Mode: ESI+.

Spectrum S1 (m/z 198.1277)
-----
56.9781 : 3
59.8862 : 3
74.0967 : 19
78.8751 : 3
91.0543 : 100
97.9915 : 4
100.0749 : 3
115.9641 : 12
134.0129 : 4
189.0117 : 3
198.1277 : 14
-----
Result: Ion formula C14H16N+; adduct and structure open. Likely class: Benzene and substituted derivatives. Estimated probability 1.00. Retention 165 s.
Fragment ions: 198.1277 C14H16N+ (precursor); 91.0543 C7H7+

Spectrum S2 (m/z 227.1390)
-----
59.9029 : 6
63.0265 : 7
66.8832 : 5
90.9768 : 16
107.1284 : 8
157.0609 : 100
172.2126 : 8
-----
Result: C11H19N2O3+; most likely C11H18N2O3 as [M+H]+. No structure assigned. Estimated probability 0.96. Retention 152 s.
Fragment ions: 157.0609 C6H9N2O3+
Structure candidates for C11H18N2O3 [M+H]+, most likely first: Amobarbital, CCC1(CCC(C)C)C(=O)N=C(O)NC1=O 0.21; not listed 0.79

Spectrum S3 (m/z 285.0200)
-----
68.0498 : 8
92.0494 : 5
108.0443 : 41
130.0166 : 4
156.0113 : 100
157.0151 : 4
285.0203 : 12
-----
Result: [M+H]+ of Sulfachloropyridazine (C10H9ClN4O2S); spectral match. Nc1ccc(S(=O)(=O)Nc2ccc(Cl)nn2)cc1 The spectrum does not separate it from Sulfaclozine (Nc1ccc(S(=O)(=O)Nc2cncc(Cl)n2)cc1). Retention 170 s.
Fragment ions: 285.0203 C10H10ClN4O2S+ (precursor); 156.0113 C6H6NO2S+; 130.0166 C4H5ClN3+; 108.0443 C6H6NO+; 92.0494 C6H6N+; 68.0498 C4H6N+

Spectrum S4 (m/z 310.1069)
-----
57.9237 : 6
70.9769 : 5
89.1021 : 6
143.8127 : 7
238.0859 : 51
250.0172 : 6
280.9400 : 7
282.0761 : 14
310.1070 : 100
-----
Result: Ion formula C18H16NO4+; adduct and structure open. Estimated probability 0.91. Retention 153 s.
Fragment ions: 310.1070 C18H16NO4+ (precursor); 282.0761 C16H12NO4+; 238.0859 C15H12NO2+
Structure candidates for C18H15NO4 [M+H]+, most likely first: ethyl 4-(1,3-dioxo-4H-isoquinolin-2-yl)benzoate, CCOC(=O)c1ccc(N2C(=O)Cc3ccccc3C2=O)cc1 0.20; ethyl 2-(4-hydroxyphenyl)-4-oxoquinoline-1-carboxylate, CCOC(=O)n1c(-c2ccc(O)cc2)cc(=O)c2ccccc21 0.08; not listed 0.72

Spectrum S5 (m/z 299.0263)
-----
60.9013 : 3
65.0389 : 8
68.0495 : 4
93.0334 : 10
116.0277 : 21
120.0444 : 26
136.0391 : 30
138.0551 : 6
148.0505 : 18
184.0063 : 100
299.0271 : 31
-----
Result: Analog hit: sulfamethizole | Cc1nnc(NS(=O)(=O)c2ccc(N)cc2)s1 | [M+H]+ | delta +27.9949 | +CO. Ion C10H11N4O3S2+, neutral C10H10N4O3S2. The formula is firmer than the structure. Retention 167 s.
Fragment ions: 299.0271 C10H11N4O3S2+ (precursor); 184.0063 C7H6NO3S+; 148.0505 C7H6N3O+; 138.0551 C7H8NO2+; 136.0391 C7H6NO2+; 120.0444 C7H6NO+; 116.0277 C3H6N3S+; 93.0334 C6H5O+; 68.0495 C4H6N+; 65.0389 C5H5+

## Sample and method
Organism or sample type: Rattus
Instrument: Q Exactive
Preparation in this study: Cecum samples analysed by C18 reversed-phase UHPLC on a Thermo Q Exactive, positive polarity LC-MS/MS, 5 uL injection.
Material: standard mix
Run type: standard
Method: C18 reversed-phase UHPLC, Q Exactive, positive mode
Title: SEED - Rat Cecum
